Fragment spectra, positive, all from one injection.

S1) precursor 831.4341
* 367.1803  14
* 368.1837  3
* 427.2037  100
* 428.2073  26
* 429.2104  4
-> [2M+Na]+, C23H32O6, COC(=O)C1=CC=C(C(C)C)CCC2=CCCC(C)(OC2=O)C(OC(C)=O)CC1, emblide [level 2]. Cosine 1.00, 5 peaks. It comes off at 5.2 min.

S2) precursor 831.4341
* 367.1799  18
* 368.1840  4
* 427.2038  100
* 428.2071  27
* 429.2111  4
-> Putatively emblide (C23H32O6, [2M+Na]+): COC(=O)C1=CC=C(C(C)C)CCC2=CCCC(C)(OC2=O)C(OC(C)=O)CC1. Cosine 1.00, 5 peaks. It comes off at 5.2 min.

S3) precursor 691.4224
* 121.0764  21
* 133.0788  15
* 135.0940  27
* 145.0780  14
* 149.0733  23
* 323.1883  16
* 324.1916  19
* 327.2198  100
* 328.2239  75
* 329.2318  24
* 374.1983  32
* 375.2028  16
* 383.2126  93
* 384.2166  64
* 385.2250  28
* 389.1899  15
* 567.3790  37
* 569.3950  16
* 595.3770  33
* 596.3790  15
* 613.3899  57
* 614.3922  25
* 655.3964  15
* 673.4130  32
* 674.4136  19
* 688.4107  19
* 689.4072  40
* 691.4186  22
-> C35H57ClFN8O3+ fits the precursor and fragments; [M+H]+ of C35H56ClFN8O3. Structure not assigned. It comes off at 6.0 min.
Peaks:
  135.0940 C7H16Cl+
  149.0733 C7H14ClO+
  324.1916 C11H27ClN7O2+
  328.2239 C17H26N7+
  329.2318 C17H27N7+•
  389.1899 C21H27ClFN4+
  567.3790 C29H52ClN6O3+ (loss of C6H5FN2)
  569.3950 C29H54ClN6O3+ (loss of C6H3FN2)
  655.3964 C35H54ClN7O3+•
  673.4130 C35H55ClFN8O2+ (loss of H2O)
  691.4186 precursor

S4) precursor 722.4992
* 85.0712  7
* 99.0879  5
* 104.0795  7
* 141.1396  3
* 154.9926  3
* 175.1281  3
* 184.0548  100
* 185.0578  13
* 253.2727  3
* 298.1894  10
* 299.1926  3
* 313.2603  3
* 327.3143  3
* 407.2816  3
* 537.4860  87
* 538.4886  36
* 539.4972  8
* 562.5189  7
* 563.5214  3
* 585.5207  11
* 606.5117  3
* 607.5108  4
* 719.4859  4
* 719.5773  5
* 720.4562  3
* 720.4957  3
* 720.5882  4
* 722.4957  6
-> Level 3: PS 31:0 | C37H72NO10P | [M+H]+. It comes off at 8.6 min.
Peaks:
  537.4860 C34H65O4+ (loss of C3H8NO6P)
  562.5189 C36H68NO3+ (loss of CH5O7P)
  722.4957 precursor

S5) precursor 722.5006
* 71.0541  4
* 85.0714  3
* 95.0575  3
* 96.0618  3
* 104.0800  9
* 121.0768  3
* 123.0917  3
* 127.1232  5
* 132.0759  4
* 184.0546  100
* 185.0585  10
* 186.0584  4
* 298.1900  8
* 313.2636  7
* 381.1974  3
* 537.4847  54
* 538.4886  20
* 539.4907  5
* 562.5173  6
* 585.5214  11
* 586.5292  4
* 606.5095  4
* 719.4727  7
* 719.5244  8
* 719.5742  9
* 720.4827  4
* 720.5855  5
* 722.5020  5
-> [M+H]+ of PS 31:0, C37H72NO10P (rule-based lipid annotation). It comes off at 8.6 min.

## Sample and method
Sample origin: Sarcophyton glaucum
MS platform: maXis
Sample: material: soft coral crude extract; latitude and longitude as deposited: 6.98 N, 134.22 E; extract: dichloromethane-methanol (1:1); method: C18 reverse phase, ESI positive, maXis; setting: Peleliu; strain: S. glaucum clade F
Study: Sarcophyton coral samples from Palau
Accession: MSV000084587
